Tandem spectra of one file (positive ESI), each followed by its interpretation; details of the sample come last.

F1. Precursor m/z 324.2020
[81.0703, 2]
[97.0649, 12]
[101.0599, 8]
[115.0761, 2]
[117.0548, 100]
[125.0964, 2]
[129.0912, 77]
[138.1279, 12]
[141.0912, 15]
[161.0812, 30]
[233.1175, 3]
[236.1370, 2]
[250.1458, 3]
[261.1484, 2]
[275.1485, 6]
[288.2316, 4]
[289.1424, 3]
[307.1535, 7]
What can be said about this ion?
Likely formula C14H26O7 ([M+NH4]+, ion C14H30NO7+). It comes off at 7.2 min.
Assigned peaks: 97.0649 C6H9O+; 101.0599 C5H9O2+; 117.0548 C5H9O3+; 129.0912 C7H13O2+; 141.0912 C8H13O2+; 161.0812 C7H13O4+; 275.1485 C13H23O6+

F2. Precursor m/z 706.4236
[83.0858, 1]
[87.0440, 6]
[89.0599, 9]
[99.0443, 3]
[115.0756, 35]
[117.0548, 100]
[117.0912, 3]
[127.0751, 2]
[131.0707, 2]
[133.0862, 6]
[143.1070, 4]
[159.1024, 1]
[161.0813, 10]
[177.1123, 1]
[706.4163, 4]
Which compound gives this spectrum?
Likely formula C31H60O16 ([M+NH4]+, ion C31H64NO16+). It comes off at 7.3 min.
Assigned peaks: 87.0440 C4H7O2+; 89.0599 C4H9O2+; 115.0756 C6H11O2+; 117.0548 C5H9O3+; 133.0862 C6H13O3+; 143.1070 C8H15O2+; 161.0813 C7H13O4+; 706.4163 precursor

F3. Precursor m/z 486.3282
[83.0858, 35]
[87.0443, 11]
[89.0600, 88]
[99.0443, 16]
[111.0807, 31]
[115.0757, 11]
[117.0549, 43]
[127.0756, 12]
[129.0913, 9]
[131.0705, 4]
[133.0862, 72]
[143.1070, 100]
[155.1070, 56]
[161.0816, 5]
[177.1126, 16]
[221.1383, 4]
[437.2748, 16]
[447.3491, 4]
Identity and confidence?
Likely formula C22H44O10 ([M+NH4]+, ion C22H48NO10+). It comes off at 7.0 min.
Assigned peaks: 83.0858 C6H11+; 87.0443 C4H7O2+; 89.0600 C4H9O2+; 99.0443 C5H7O2+; 111.0807 C7H11O+; 115.0757 C6H11O2+; 117.0549 C5H9O3+; 127.0756 C7H11O2+; 129.0913 C7H13O2+; 133.0862 C6H13O3+; 143.1070 C8H15O2+; 155.1070 C9H15O2+; 161.0816 C7H13O4+; 177.1126 C8H17O4+; 221.1383 C10H21O5+; 437.2748 C21H41O9+

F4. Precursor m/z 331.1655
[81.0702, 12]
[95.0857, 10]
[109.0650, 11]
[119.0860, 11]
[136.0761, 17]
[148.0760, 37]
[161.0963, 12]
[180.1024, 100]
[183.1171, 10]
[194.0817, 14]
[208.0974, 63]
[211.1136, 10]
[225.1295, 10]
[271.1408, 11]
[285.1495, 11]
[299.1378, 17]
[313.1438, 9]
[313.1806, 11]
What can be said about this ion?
The ion is C18H23N2O4+. It comes off at 6.9 min.
Assigned peaks: 81.0702 C6H9+; 95.0857 C7H11+; 109.0650 C7H9O+; 119.0860 C9H11+; 136.0761 C8H10NO+; 148.0760 C9H10NO+; 161.0963 C11H13O+; 180.1024 C10H14NO2+; 183.1171 C14H15+; 194.0817 C10H12NO3+; 208.0974 C11H14NO3+

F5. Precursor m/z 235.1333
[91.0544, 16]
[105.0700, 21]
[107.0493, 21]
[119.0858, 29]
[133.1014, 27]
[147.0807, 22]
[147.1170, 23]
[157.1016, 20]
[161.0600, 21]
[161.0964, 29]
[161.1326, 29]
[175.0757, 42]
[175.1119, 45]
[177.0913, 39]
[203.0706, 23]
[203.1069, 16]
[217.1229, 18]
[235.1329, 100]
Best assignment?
The ion is C14H19O3+. It comes off at 7.2 min.
Assigned peaks: 91.0544 C7H7+; 105.0700 C8H9+; 107.0493 C7H7O+; 119.0858 C9H11+; 133.1014 C10H13+; 147.0807 C10H11O+; 147.1170 C11H15+; 157.1016 C12H13+; 161.0600 C10H9O2+; 161.0964 C11H13O+; 161.1326 C12H17+; 175.0757 C11H11O2+; 175.1119 C12H15O+; 177.0913 C11H13O2+; 203.1069 C13H15O2+; 217.1229 C14H17O2+; 235.1329 precursor

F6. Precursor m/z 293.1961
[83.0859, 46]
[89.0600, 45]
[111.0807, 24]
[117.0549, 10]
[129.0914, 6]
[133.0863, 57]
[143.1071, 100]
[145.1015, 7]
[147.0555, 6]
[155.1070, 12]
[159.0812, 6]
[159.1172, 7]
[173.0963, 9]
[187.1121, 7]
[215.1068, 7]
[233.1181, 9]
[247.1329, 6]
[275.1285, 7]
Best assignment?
Likely formula C14H28O6 ([M+H]+, ion C14H29O6+). It comes off at 6.4 min.
Assigned peaks: 83.0859 C6H11+; 89.0600 C4H9O2+; 111.0807 C7H11O+; 117.0549 C5H9O3+; 129.0914 C7H13O2+; 133.0863 C6H13O3+; 143.1071 C8H15O2+; 145.1015 C11H13+; 155.1070 C9H15O2+; 159.0812 C11H11O+; 159.1172 C12H15+
Ranked candidates for C14H28O6 [M+H]+: COC(=O)CCCCCCOCCOCCOCCO (in silico) 10%; not listed 90%

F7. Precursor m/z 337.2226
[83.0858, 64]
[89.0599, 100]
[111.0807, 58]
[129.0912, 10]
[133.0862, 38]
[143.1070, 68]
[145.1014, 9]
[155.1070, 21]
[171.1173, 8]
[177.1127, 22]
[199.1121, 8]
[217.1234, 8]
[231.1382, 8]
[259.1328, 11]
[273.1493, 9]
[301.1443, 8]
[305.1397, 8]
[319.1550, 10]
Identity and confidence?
Likely formula C16H32O7 ([M+H]+, ion C16H33O7+). It comes off at 6.7 min.
Assigned peaks: 83.0858 C6H11+; 89.0599 C4H9O2+; 111.0807 C7H11O+; 129.0912 C7H13O2+; 133.0862 C6H13O3+; 143.1070 C8H15O2+; 145.1014 C11H13+; 155.1070 C9H15O2+; 171.1173 C13H15+; 177.1127 C8H17O4+

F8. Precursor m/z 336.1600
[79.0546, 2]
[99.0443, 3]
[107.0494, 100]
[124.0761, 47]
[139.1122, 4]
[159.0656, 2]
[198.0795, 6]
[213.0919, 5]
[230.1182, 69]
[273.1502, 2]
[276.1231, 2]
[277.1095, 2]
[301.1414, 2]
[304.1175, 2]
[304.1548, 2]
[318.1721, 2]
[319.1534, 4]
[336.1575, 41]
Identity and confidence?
The ion is C21H22NO3+. It comes off at 6.4 min.
Assigned peaks: 107.0494 C7H7O+; 124.0761 C7H10NO+; 213.0919 C14H13O2+; 230.1182 C14H16NO2+; 336.1575 precursor

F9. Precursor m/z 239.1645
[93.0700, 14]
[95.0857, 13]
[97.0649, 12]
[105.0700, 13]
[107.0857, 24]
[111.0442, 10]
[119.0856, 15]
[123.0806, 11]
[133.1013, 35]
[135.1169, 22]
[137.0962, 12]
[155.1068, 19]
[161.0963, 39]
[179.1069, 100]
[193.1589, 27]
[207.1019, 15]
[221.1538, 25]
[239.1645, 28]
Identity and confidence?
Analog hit: Loliolide | CC1(C)CC(O)CC2(C)OC(=O)C=C12 | [M+H]+ | delta +42.0470 | +C3H6. That gives C14H22O3 ([M+H]+). The formula is firmer than the structure. It comes off at 7.3 min.
Assigned peaks: 93.0700 C7H9+; 95.0857 C7H11+; 105.0700 C8H9+; 107.0857 C8H11+; 119.0856 C9H11+; 123.0806 C8H11O+; 133.1013 C10H13+; 135.1169 C10H15+; 137.0962 C9H13O+; 155.1068 C9H15O2+; 161.0963 C11H13O+; 179.1069 C11H15O2+; 193.1589 C13H21O+; 221.1538 C14H21O2+; 239.1645 precursor

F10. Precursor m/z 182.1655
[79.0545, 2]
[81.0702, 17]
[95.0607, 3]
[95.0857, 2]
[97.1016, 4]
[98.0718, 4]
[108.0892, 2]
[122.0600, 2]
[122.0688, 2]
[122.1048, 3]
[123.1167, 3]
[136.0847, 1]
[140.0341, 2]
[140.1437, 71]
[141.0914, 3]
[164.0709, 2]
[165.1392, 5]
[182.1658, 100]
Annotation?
The ion is C10H20N3+. It comes off at 7.0 min.
Assigned peaks: 81.0702 C6H9+; 95.0607 C5H7N2+; 97.1016 C7H13+; 98.0718 C4H8N3+; 123.1167 C9H15+; 140.1437 C9H18N+; 165.1392 C10H17N2+; 182.1658 precursor

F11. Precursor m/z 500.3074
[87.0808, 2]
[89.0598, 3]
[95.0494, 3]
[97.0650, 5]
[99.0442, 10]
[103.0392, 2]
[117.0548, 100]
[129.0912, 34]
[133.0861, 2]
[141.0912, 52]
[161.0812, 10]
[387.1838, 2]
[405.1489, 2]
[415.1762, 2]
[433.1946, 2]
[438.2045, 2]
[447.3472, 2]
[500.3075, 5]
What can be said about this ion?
Likely formula C22H42O11 ([M+NH4]+, ion C22H46NO11+). Likely class: Carboxylic acids and derivatives. It comes off at 7.3 min.
Assigned peaks: 97.0650 C6H9O+; 99.0442 C5H7O2+; 117.0548 C5H9O3+; 129.0912 C7H13O2+; 141.0912 C8H13O2+; 161.0812 C7H13O4+; 500.3075 precursor

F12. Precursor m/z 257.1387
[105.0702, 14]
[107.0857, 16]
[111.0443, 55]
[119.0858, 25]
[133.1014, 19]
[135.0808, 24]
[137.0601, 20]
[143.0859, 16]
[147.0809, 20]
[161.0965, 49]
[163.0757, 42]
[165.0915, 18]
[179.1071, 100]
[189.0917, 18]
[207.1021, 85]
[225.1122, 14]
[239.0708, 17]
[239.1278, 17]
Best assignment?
The ion is C13H21O5+. It comes off at 6.7 min.
Assigned peaks: 105.0702 C8H9+; 107.0857 C8H11+; 111.0443 C6H7O2+; 119.0858 C9H11+; 133.1014 C10H13+; 135.0808 C9H11O+; 137.0601 C8H9O2+; 143.0859 C11H11+; 147.0809 C10H11O+; 161.0965 C11H13O+; 163.0757 C10H11O2+; 165.0915 C10H13O2+; 179.1071 C11H15O2+; 189.0917 C12H13O2+; 207.1021 C12H15O3+; 225.1122 C12H17O4+; 239.1278 C13H19O4+

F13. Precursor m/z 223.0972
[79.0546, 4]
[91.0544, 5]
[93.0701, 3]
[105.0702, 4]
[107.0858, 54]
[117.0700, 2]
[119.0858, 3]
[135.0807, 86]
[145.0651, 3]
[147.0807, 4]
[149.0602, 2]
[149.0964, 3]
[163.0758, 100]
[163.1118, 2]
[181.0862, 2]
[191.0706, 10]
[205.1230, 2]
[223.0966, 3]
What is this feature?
The ion is C12H15O4+. It comes off at 6.2 min.
Assigned peaks: 91.0544 C7H7+; 105.0702 C8H9+; 107.0858 C8H11+; 135.0807 C9H11O+; 147.0807 C10H11O+; 163.0758 C10H11O2+; 191.0706 C11H11O3+; 223.0966 precursor

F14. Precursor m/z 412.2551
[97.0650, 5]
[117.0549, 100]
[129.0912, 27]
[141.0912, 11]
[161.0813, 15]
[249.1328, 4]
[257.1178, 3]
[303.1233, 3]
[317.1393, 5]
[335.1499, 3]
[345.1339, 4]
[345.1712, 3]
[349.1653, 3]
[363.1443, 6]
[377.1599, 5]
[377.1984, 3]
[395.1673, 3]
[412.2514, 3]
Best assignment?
Likely formula C18H34O9 ([M+NH4]+, ion C18H38NO9+). It comes off at 7.3 min.
Assigned peaks: 97.0650 C6H9O+; 117.0549 C5H9O3+; 129.0912 C7H13O2+; 141.0912 C8H13O2+; 161.0813 C7H13O4+; 412.2514 precursor

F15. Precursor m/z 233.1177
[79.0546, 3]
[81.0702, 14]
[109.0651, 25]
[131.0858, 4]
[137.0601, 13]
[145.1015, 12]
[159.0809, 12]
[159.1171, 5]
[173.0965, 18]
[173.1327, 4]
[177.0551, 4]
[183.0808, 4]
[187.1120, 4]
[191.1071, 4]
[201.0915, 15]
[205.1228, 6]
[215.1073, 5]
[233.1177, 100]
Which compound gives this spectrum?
The ion is C14H17O3+. It comes off at 6.8 min.
Assigned peaks: 79.0546 C6H7+; 81.0702 C6H9+; 109.0651 C7H9O+; 131.0858 C10H11+; 137.0601 C8H9O2+; 145.1015 C11H13+; 159.0809 C11H11O+; 159.1171 C12H15+; 173.0965 C12H13O+; 177.0551 C10H9O3+; 183.0808 C13H11O+; 187.1120 C13H15O+; 191.1071 C12H15O2+; 201.0915 C13H13O2+; 205.1228 C13H17O2+; 215.1073 C14H15O2+; 233.1177 precursor

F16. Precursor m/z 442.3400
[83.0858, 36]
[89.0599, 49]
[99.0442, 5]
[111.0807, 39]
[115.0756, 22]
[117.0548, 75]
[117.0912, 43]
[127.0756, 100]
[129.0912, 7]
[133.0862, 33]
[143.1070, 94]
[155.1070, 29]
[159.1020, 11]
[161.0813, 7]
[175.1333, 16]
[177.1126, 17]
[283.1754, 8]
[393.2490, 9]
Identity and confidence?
Likely formula C21H44O8 ([M+NH4]+, ion C21H48NO8+). It comes off at 7.0 min.
Assigned peaks: 83.0858 C6H11+; 89.0599 C4H9O2+; 99.0442 C5H7O2+; 111.0807 C7H11O+; 115.0756 C6H11O2+; 117.0548 C5H9O3+; 117.0912 C6H13O2+; 127.0756 C7H11O2+; 129.0912 C7H13O2+; 133.0862 C6H13O3+; 143.1070 C8H15O2+; 155.1070 C9H15O2+; 159.1020 C8H15O3+; 161.0813 C7H13O4+; 175.1333 C9H19O3+; 177.1126 C8H17O4+; 283.1754 C12H27O7+

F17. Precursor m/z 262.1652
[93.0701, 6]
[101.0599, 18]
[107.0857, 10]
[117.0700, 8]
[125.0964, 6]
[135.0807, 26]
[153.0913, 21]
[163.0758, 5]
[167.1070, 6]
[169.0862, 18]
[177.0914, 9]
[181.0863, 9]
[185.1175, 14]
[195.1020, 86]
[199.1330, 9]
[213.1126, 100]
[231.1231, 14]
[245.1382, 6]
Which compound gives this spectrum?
Likely formula C12H20O5 ([M+NH4]+, ion C12H24NO5+). It comes off at 7.4 min.
Assigned peaks: 93.0701 C7H9+; 101.0599 C5H9O2+; 107.0857 C8H11+; 117.0700 C9H9+; 125.0964 C8H13O+; 135.0807 C9H11O+; 153.0913 C9H13O2+; 163.0758 C10H11O2+; 167.1070 C10H15O2+; 169.0862 C9H13O3+; 177.0914 C11H13O2+; 181.0863 C10H13O3+; 185.1175 C10H17O3+; 195.1020 C11H15O3+; 199.1330 C11H19O3+; 213.1126 C11H17O4+; 231.1231 C11H19O5+; 245.1382 C12H21O5+

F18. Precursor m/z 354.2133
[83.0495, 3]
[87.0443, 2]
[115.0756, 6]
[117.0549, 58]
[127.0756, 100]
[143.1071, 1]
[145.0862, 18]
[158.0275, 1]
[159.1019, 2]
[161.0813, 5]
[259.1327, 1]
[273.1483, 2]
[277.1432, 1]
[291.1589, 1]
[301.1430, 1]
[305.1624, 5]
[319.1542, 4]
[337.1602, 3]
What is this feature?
Likely formula C15H28O8 ([M+NH4]+, ion C15H32NO8+). It comes off at 6.8 min.
Assigned peaks: 115.0756 C6H11O2+; 117.0549 C5H9O3+; 127.0756 C7H11O2+; 145.0862 C7H13O3+; 161.0813 C7H13O4+

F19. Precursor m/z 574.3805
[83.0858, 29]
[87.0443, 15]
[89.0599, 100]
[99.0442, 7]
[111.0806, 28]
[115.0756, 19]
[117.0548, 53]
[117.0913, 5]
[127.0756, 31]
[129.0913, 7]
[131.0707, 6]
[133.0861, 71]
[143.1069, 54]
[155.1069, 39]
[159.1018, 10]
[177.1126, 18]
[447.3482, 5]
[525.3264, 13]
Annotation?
Likely formula C26H52O12 ([M+NH4]+, ion C26H56NO12+). It comes off at 7.3 min.
Assigned peaks: 83.0858 C6H11+; 87.0443 C4H7O2+; 89.0599 C4H9O2+; 99.0442 C5H7O2+; 111.0806 C7H11O+; 115.0756 C6H11O2+; 117.0548 C5H9O3+; 117.0913 C6H13O2+; 127.0756 C7H11O2+; 129.0913 C7H13O2+; 131.0707 C6H11O3+; 133.0861 C6H13O3+; 143.1069 C8H15O2+; 155.1069 C9H15O2+; 159.1018 C8H15O3+; 177.1126 C8H17O4+; 525.3264 C25H49O11+

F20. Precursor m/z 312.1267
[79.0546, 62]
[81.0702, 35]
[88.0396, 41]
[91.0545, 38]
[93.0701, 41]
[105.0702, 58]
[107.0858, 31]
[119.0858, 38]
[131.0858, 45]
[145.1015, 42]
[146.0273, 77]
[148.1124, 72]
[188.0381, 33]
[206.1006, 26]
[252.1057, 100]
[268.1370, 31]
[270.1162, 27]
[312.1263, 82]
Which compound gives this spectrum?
The ion is C15H22NO4S+. It comes off at 6.5 min.
Assigned peaks: 79.0546 C6H7+; 81.0702 C6H9+; 88.0396 C3H6NO2+; 91.0545 C7H7+; 93.0701 C7H9+; 105.0702 C8H9+; 107.0858 C8H11+; 119.0858 C9H11+; 131.0858 C10H11+; 145.1015 C11H13+; 146.0273 C5H8NO2S+; 148.1124 C10H14N+; 188.0381 C7H10NO3S+; 206.1006 C12H16NS+; 252.1057 C13H18NO2S+; 268.1370 C14H22NO2S+; 270.1162 C13H20NO3S+; 312.1263 precursor

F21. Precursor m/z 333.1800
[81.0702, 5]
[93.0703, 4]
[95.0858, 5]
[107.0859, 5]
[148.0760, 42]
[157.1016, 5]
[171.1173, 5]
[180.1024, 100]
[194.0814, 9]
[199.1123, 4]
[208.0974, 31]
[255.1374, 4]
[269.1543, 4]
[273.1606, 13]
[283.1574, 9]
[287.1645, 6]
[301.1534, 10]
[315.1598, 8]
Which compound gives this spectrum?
Likely formula C18H24N2O4 ([M+H]+, ion C18H25N2O4+). It comes off at 7.0 min.
Assigned peaks: 81.0702 C6H9+; 93.0703 C7H9+; 95.0858 C7H11+; 107.0859 C8H11+; 148.0760 C9H10NO+; 157.1016 C12H13+; 171.1173 C13H15+; 180.1024 C10H14NO2+; 194.0814 C10H12NO3+; 199.1123 C14H15O+; 208.0974 C11H14NO3+; 255.1374 C17H19O2+; 273.1606 C16H21N2O2+

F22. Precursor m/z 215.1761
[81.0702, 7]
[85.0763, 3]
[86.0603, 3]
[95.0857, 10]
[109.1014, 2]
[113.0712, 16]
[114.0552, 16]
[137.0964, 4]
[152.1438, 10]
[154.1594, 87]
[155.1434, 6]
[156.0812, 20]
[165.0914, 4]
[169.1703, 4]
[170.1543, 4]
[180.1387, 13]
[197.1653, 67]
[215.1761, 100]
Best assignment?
Likely formula C11H22N2O2 ([M+H]+, ion C11H23N2O2+). It comes off at 6.4 min.
Assigned peaks: 81.0702 C6H9+; 95.0857 C7H11+; 113.0712 C5H9N2O+; 114.0552 C5H8NO2+; 137.0964 C9H13O+; 152.1438 C10H18N+; 154.1594 C10H20N+; 155.1434 C10H19O+; 169.1703 C10H21N2+; 170.1543 C10H20NO+; 180.1387 C11H18NO+; 197.1653 C11H21N2O+; 215.1761 precursor

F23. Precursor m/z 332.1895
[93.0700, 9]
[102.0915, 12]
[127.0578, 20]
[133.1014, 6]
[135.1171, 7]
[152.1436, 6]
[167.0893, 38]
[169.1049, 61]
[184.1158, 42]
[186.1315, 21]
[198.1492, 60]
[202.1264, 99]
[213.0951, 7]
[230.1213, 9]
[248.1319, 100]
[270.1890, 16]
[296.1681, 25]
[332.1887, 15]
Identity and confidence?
Likely formula C16H29NO4S ([M+H]+, ion C16H30NO4S+). It comes off at 6.8 min.
Assigned peaks: 93.0700 C7H9+; 102.0915 C5H12NO+; 127.0578 C7H11S+; 133.1014 C10H13+; 135.1171 C10H15+; 152.1436 C10H18N+; 167.0893 C10H15S+; 169.1049 C10H17S+; 184.1158 C10H18NS+; 186.1315 C10H20NS+; 198.1492 C11H20NO2+; 202.1264 C10H20NOS+; 213.0951 C11H17O2S+; 230.1213 C11H20NO2S+; 248.1319 C11H22NO3S+; 270.1890 C15H28NOS+; 296.1681 C16H26NO2S+; 332.1887 precursor

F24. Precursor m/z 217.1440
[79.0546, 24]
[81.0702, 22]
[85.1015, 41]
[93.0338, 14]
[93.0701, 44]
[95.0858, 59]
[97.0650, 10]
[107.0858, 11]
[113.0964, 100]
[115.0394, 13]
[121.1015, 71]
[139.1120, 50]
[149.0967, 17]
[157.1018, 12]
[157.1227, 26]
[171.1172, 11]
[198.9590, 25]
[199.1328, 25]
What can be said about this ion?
Likely formula C11H20O4 ([M+H]+, ion C11H21O4+). It comes off at 7.1 min.
Assigned peaks: 79.0546 C6H7+; 81.0702 C6H9+; 85.1015 C6H13+; 93.0338 C6H5O+; 93.0701 C7H9+; 95.0858 C7H11+; 97.0650 C6H9O+; 107.0858 C8H11+; 113.0964 C7H13O+; 115.0394 C5H7O3+; 121.1015 C9H13+; 139.1120 C9H15O+; 149.0967 C10H13O+; 157.1227 C9H17O2+; 199.1328 C11H19O3+

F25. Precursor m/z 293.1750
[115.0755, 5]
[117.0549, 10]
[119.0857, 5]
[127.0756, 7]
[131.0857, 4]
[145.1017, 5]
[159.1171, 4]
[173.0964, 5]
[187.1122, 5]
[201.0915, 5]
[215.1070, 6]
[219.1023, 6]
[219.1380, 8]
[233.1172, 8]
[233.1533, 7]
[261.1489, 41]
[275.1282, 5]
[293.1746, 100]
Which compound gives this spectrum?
The ion is C17H25O4+. It comes off at 6.4 min.
Assigned peaks: 115.0755 C6H11O2+; 117.0549 C5H9O3+; 119.0857 C9H11+; 127.0756 C7H11O2+; 131.0857 C10H11+; 145.1017 C11H13+; 159.1171 C12H15+; 173.0964 C12H13O+; 187.1122 C13H15O+; 215.1070 C14H15O2+; 219.1023 C13H15O3+; 219.1380 C14H19O2+; 233.1172 C14H17O3+; 233.1533 C15H21O2+; 261.1489 C16H21O3+; 293.1746 precursor

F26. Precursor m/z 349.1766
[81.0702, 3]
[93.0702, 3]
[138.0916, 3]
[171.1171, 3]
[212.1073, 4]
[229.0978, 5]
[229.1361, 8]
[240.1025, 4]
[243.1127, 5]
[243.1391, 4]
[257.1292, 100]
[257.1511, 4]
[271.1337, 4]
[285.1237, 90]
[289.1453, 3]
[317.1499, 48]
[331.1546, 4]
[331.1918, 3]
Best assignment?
Likely formula C18H24N2O5 ([M+H]+, ion C18H25N2O5+). It comes off at 7.0 min.
Assigned peaks: 212.1073 C14H14NO+; 229.0978 C13H13N2O2+; 243.1127 C14H15N2O2+; 257.1292 C15H17N2O2+; 285.1237 C16H17N2O3+; 317.1499 C17H21N2O4+

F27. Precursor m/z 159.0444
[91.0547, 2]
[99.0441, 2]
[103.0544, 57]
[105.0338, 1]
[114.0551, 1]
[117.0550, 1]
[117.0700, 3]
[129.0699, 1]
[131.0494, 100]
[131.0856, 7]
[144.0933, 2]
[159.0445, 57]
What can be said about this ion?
The ion is C10H7O2+. It comes off at 7.3 min.
Assigned peaks: 103.0544 C8H7+; 131.0494 C9H7O+; 159.0445 precursor

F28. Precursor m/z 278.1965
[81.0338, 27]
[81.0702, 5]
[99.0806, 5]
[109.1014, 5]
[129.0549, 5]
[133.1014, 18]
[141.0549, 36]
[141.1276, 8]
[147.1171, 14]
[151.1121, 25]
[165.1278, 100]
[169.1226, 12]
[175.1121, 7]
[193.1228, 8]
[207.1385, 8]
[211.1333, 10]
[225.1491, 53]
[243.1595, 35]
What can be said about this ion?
Likely formula C13H24O5 ([M+NH4]+, ion C13H28NO5+). It comes off at 6.6 min.
Assigned peaks: 81.0338 C5H5O+; 81.0702 C6H9+; 99.0806 C6H11O+; 109.1014 C8H13+; 129.0549 C6H9O3+; 133.1014 C10H13+; 141.0549 C7H9O3+; 141.1276 C9H17O+; 147.1171 C11H15+; 151.1121 C10H15O+; 165.1278 C11H17O+; 169.1226 C10H17O2+; 175.1121 C12H15O+; 193.1228 C12H17O2+; 207.1385 C13H19O2+; 211.1333 C12H19O3+; 225.1491 C13H21O3+; 243.1595 C13H23O4+

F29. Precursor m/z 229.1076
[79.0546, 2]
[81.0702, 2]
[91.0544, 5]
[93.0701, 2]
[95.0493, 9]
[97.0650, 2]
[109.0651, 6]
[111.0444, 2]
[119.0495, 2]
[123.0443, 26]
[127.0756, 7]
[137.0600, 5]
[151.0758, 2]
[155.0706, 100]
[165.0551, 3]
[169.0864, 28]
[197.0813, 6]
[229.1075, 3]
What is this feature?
Likely formula C11H16O5 ([M+H]+, ion C11H17O5+). It comes off at 6.5 min.
Assigned peaks: 91.0544 C7H7+; 95.0493 C6H7O+; 109.0651 C7H9O+; 123.0443 C7H7O2+; 127.0756 C7H11O2+; 137.0600 C8H9O2+; 155.0706 C8H11O3+; 169.0864 C9H13O3+; 197.0813 C10H13O4+; 229.1075 precursor

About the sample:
Source given for the study: environmental samples
Mass spectrometer: Q Exactive
Study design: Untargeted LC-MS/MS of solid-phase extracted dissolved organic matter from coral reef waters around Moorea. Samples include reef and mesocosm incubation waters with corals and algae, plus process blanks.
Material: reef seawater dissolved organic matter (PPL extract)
Extract: solid-phase extraction (PPL)
Setting: coral reef, Moorea
Data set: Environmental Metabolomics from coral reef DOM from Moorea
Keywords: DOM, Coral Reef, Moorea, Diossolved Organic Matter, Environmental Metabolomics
